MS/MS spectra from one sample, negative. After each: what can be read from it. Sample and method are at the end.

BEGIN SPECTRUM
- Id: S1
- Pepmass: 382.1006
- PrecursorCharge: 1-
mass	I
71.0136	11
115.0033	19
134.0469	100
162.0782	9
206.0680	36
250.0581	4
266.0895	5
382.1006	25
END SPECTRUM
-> [M-H]- of S-N6-succinyladenosine (C14H17N5O8); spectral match. O=C(O)CC(Nc1ncnc2c1ncn2C1OC(CO)C(O)C1O)C(=O)O Stereochemistry is not determined. Compound class: Nucleosides, nucleotides, and analogues / Purine nucleosides. Retention 316 s. Collision energy 35.
Fragment ions: m/z 71.0136 C3H3O2- | m/z 115.0033 C4H3O4- (*C(CC(=O)O)C(=O)O) | m/z 134.0469 C5H4N5- deprotonated adenine | m/z 162.0782 C7H8N5- | m/z 206.0680 C8H8N5O2- (C6H8O6 lost) | m/z 250.0581 C9H8N5O4- (*n1cnc2c(NC(CC(=O)O)C(=O)O)ncnc21) | m/z 266.0895 C10H12N5O4- (*Nc1ncnc2c1ncn2C1OC(CO)C(O)C1O) | m/z 382.1006 precursor

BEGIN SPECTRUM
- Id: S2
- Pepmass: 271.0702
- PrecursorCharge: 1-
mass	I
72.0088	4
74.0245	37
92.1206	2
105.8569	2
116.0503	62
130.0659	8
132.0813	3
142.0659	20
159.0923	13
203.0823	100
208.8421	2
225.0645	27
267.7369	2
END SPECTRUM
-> Composition C12H12N2NaO4-; not identified further. Class: Indoles and derivatives. This ion alone may not settle the call. Retention 324 s. Collision energy 35.
Fragment ions: m/z 74.0245 C2H4NO2- (C10H8NNaO2 lost) | m/z 116.0503 C8H6N- (C4H6NNaO4 lost) | m/z 130.0659 C9H8N- (C3H4NNaO4 lost) | m/z 142.0659 C10H8N- (C2H4NNaO4 lost) | m/z 159.0923 C10H11N2- (C2HNaO4 lost) | m/z 203.0823 C11H11N2O2- (CHNaO2 lost) | m/z 225.0645 C11H10N2NaO2- (CH2O2 lost)

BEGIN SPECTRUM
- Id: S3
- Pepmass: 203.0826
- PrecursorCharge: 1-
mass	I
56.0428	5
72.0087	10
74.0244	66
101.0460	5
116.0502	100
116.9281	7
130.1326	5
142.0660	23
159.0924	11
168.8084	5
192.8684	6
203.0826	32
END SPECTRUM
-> [M-H]-, C11H12N2O2, NC(Cc1c[nH]c2ccccc12)C(=O)O, Tryptophan [level 2] No standard was run, so an isomer is possible. Possibly an in-source product of S2. Retention 325 s. Collision energy 35.
Fragment ions: m/z 72.0087 C2H2NO2- (C9H9N lost) | m/z 74.0244 C2H4NO2- glycinate | m/z 116.0502 C8H6N- (*c1c[nH]c2ccccc12) | m/z 142.0660 C10H8N- (CH3NO2 lost) | m/z 159.0924 C10H11N2- (CO2 lost) | m/z 203.0826 precursor

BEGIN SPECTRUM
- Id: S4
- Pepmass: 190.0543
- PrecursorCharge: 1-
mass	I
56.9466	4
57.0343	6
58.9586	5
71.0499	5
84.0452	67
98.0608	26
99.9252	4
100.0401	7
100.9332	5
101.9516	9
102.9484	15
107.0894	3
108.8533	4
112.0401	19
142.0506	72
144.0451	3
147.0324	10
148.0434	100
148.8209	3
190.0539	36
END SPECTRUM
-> N-acetyl-dl-methionine, C7H13NO3S, [M-H]-, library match (level 2). SMILES CSCCC(N=C(C)O)C(=O)O. Retention 337 s. Collision energy 35.
Fragment ions: m/z 57.0343 C3H5O- (C4H7NO2S lost) | m/z 84.0452 C4H6NO- (C3H6O2S lost) | m/z 98.0608 C5H8NO- (C2H4O2S lost) | m/z 100.0401 C4H6NO2- (C3H6OS lost) | m/z 112.0401 C5H6NO2- (C2H6OS lost) | m/z 142.0506 C6H8NO3- (CH4S lost) | m/z 148.0434 C5H10NO2S- (C2H2O lost) | m/z 190.0539 precursor

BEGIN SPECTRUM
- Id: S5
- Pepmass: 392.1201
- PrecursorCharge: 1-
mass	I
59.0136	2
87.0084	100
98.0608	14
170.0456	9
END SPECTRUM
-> Likely formula C15H23NO11 ([M-H]-, ion C15H22NO11-). Class: Organooxygen compounds. Retention 339 s. Collision energy 35.
Fragment ions: m/z 87.0084 C3H3O3- | m/z 98.0608 C5H8NO- | m/z 170.0456 C7H8NO4-
Ranked candidates for C15H23NO11 [M-H]-: CC(=O)NC1C(O)CC(O)(C(=O)O)OC1C(O)C(COC(C)=O)OC(C)=O (0.18) | CC(=O)NC1C(O)CC(O)(C(=O)O)OC1C(OC(C)=O)C(O)COC(C)=O (0.12) | CC(=O)NC(C(O)CC(=O)C(=O)O)C(O)C(OC(C)=O)C(O)COC(C)=O (0.03) | not listed (0.67)

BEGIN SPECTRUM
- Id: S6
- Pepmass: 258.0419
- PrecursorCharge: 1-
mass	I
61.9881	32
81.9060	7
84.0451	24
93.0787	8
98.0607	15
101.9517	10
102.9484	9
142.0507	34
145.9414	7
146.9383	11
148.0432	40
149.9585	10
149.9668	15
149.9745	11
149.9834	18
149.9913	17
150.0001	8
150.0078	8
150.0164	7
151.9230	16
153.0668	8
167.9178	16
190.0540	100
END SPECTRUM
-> Composition C8H13NNaO5S-; not identified further. Class: Carboxylic acids and derivatives. This ion alone may not settle the call. Retention 340 s. Collision energy 35.
Fragment ions: m/z 84.0451 C4H6NO- (C4H7NaO4S lost) | m/z 98.0607 C5H8NO- (C3H5NaO4S lost) | m/z 142.0507 C6H8NO3- (C2H5NaO2S lost) | m/z 148.0432 C5H10NO2S- (C3H3NaO3 lost) | m/z 149.9834 CH5NNaO4S- (C7H8O lost) | m/z 150.0001 C5H5NNaOS- (C3H8O4 lost) | m/z 150.0164 C5H5NNaO3- (C3H8O2S lost) | m/z 190.0540 C7H12NO3S- (CHNaO2 lost)

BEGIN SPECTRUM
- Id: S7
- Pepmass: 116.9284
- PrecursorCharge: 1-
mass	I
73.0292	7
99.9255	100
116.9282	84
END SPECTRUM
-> Not annotated. Retention 346 s. Collision energy 35.

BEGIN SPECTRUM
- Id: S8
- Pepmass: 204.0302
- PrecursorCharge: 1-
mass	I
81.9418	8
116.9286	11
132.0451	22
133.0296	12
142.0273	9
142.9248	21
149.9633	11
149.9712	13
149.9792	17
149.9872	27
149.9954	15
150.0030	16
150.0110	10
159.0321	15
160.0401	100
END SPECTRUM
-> Likely formula C10H7NO4 ([M-H]-, ion C10H6NO4-). Retention 351 s. Collision energy 35.
Fragment ions: m/z 132.0451 C8H6NO- (C2O3 lost) | m/z 133.0296 C8H5O2- (C2HNO2 lost) | m/z 159.0321 C9H5NO2-• | m/z 160.0401 C9H6NO2- (CO2 lost)

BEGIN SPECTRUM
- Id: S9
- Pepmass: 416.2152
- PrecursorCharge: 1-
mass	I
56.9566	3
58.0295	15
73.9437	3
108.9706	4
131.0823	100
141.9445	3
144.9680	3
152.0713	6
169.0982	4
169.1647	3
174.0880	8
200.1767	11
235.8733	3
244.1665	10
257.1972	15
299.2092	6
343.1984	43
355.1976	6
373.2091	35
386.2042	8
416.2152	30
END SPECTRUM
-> Likely formula C17H31N5O7 ([M-H]-, ion C17H30N5O7-). Class: Polypeptides. Retention 355 s. Collision energy 35.
Fragment ions: m/z 58.0295 C2H4NO- | m/z 131.0823 C5H11N2O2- | m/z 152.0713 C8H10NO2- | m/z 174.0880 C6H12N3O3- | m/z 200.1767 C10H22N3O- | m/z 244.1665 C11H22N3O3- (C6H8N2O4 lost) | m/z 257.1972 C12H25N4O2- (C5H5NO5 lost) | m/z 343.1984 C15H27N4O5- (C2H3NO2 lost) | m/z 355.1976 C16H27N4O5- (CH3NO2 lost) | m/z 373.2091 C16H29N4O6- (HNCO lost) | m/z 386.2042 C16H28N5O6- (CH2O lost) | m/z 416.2152 precursor

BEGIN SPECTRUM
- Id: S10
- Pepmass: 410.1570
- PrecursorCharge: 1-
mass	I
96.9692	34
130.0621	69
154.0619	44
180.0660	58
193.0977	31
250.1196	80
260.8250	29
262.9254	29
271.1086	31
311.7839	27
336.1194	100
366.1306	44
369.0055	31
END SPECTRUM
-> Composition C18H24N3O8-; not identified further. Class: Polypeptides. Retention 358 s. Collision energy 35.
Fragment ions: m/z 130.0621 C4H8N3O2- | m/z 154.0619 C6H8N3O2- | m/z 180.0660 C9H10NO3- | m/z 193.0977 C10H13N2O2- | m/z 250.1196 C12H16N3O3- (C6H8O5 lost) | m/z 271.1086 C15H15N2O3- (C3H9NO5 lost) | m/z 336.1194 C15H18N3O6- (C3H6O2 lost) | m/z 366.1306 C16H20N3O7- (C2H4O lost)

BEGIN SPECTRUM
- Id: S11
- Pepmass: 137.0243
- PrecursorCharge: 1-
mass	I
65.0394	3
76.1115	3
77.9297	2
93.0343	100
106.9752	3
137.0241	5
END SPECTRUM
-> Likely formula C7H6O3 ([M-H]-, ion C7H5O3-). Retention 359 s. Collision energy 35.
Fragment ions: m/z 93.0343 C6H5O- (CO2 lost) | m/z 137.0241 precursor
Ranked candidates for C7H6O3 [M-H]-: Salicylic acid, O=C(O)c1ccccc1O (0.41) | 4-Hydroxybenzoic acid, O=C(O)c1ccc(O)cc1 (0.10) | 3-(furan-3-yl)prop-2-enoic acid, O=C(O)C=Cc1ccoc1 (0.04) | not listed (0.45)

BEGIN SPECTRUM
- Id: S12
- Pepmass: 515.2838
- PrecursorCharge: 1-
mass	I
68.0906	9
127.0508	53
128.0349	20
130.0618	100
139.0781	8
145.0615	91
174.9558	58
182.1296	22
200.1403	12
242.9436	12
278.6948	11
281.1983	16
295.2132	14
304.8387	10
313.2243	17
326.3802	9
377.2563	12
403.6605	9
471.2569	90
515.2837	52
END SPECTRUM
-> Likely formula C22H40N6O8 ([M-H]-, ion C22H39N6O8-). Retention 359 s. Collision energy 35.
Fragment ions: m/z 127.0508 C5H7N2O2- | m/z 128.0349 C5H6NO3- | m/z 130.0618 C4H8N3O2- | m/z 145.0615 C5H9N2O3- | m/z 182.1296 C9H16N3O- | m/z 200.1403 C9H18N3O2- | m/z 281.1983 C14H25N4O2- | m/z 295.2132 C15H27N4O2- | m/z 313.2243 C15H29N4O3- | m/z 471.2569 C20H35N6O7- (C2H4O lost) | m/z 515.2837 precursor

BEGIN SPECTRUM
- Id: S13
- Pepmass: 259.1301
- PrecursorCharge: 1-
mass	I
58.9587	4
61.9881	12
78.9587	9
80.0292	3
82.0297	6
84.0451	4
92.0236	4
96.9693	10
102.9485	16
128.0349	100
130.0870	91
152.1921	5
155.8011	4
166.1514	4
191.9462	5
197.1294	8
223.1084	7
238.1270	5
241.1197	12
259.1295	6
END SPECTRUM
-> Composition C11H19N2O5-; not identified further. Class: Carboxylic acids and derivatives. Retention 361 s. Collision energy 35.
Fragment ions: m/z 82.0297 C4H4NO- (C7H15NO4 lost) | m/z 84.0451 C4H6NO- (C7H13NO4 lost) | m/z 128.0349 C5H6NO3- (C6H13NO2 lost) | m/z 130.0870 C6H12NO2- (C5H7NO3 lost) | m/z 197.1294 C10H17N2O2- (CH2O3 lost) | m/z 223.1084 C11H15N2O3- (2 H2O lost) | m/z 241.1197 C11H17N2O4- (H2O lost) | m/z 259.1295 precursor

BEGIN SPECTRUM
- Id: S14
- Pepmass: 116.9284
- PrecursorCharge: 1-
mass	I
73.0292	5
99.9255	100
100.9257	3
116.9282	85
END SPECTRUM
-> No confident match or formula. Retention 367 s. Collision energy 35.

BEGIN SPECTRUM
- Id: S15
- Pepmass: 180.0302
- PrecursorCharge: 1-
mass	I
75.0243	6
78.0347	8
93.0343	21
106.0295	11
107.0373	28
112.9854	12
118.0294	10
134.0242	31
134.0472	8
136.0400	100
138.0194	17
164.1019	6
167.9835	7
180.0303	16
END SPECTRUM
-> Composition C8H6NO4-; not identified further. Retention 379 s. Collision energy 35.
Fragment ions: m/z 78.0347 C5H4N- (C3H2O4 lost) | m/z 93.0343 C6H5O- (C2HNO3 lost) | m/z 106.0295 C6H4NO- (C2H2O3 lost) | m/z 107.0373 C6H5NO-• | m/z 118.0294 C7H4NO- (CH2O3 lost) | m/z 134.0242 C7H4NO2- (CH2O2 lost) | m/z 136.0400 C7H6NO2- (CO2 lost) | m/z 138.0194 C6H4NO3- (C2H2O lost) | m/z 180.0303 precursor

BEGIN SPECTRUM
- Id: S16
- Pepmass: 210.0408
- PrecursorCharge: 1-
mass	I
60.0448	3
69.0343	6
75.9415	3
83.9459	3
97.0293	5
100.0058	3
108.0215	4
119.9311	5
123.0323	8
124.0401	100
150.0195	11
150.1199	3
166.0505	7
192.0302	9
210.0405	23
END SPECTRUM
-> Composition C9H8NO5-; not identified further. Class: Benzene and substituted derivatives. Retention 389 s. Collision energy 35.
Fragment ions: m/z 69.0343 C4H5O- (C5H3NO4 lost) | m/z 97.0293 C5H5O2- (C4H3NO3 lost) | m/z 124.0401 C6H6NO2- (C3H2O3 lost) | m/z 150.0195 C7H4NO3- (C2H4O2 lost) | m/z 166.0505 C8H8NO3- (CO2 lost) | m/z 192.0302 C9H6NO4- (H2O lost) | m/z 210.0405 precursor

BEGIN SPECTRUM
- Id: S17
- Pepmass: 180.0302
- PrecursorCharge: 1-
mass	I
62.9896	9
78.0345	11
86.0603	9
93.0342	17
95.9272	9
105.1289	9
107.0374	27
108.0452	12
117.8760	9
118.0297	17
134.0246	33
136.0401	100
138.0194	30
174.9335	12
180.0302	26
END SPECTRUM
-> Composition C8H6NO4-; not identified further. Retention 400 s. Collision energy 35.
Fragment ions: m/z 78.0345 C5H4N- (C3H2O4 lost) | m/z 93.0342 C6H5O- (C2HNO3 lost) | m/z 107.0374 C6H5NO-• | m/z 108.0452 C6H6NO- (C2O3 lost) | m/z 118.0297 C7H4NO- (CH2O3 lost) | m/z 134.0246 C7H4NO2- (CH2O2 lost) | m/z 136.0401 C7H6NO2- (CO2 lost) | m/z 138.0194 C6H4NO3- (C2H2O lost) | m/z 180.0302 precursor

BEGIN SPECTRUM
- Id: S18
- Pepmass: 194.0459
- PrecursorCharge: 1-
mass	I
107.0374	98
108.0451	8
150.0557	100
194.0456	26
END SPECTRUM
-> Composition C9H8NO4-; not identified further. Retention 401 s. Collision energy 35.
Fragment ions: m/z 107.0374 C6H5NO-• | m/z 108.0451 C6H6NO- (C3H2O3 lost) | m/z 150.0557 C8H8NO2- (CO2 lost) | m/z 194.0456 precursor

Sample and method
Sample origin: Homo sapiens
Mass spectrometer: Thermo Fusion Tribrid Orbitrap
Study design: The study examines how faecal microbiota transplantation combined with an anti-inflammatory diet changes the mucosal metabolome in ulcerative colitis. Recto-sigmoidal biopsies were taken from non-IBD controls and from patients before and after 7 weekly FMT-AID sessions.
Treatment: before FMT-AID
Material: colon biopsy
Clinical group: ulcerative colitis
Run details: factor: Pre-FMT; sample source: Biopsy
Title: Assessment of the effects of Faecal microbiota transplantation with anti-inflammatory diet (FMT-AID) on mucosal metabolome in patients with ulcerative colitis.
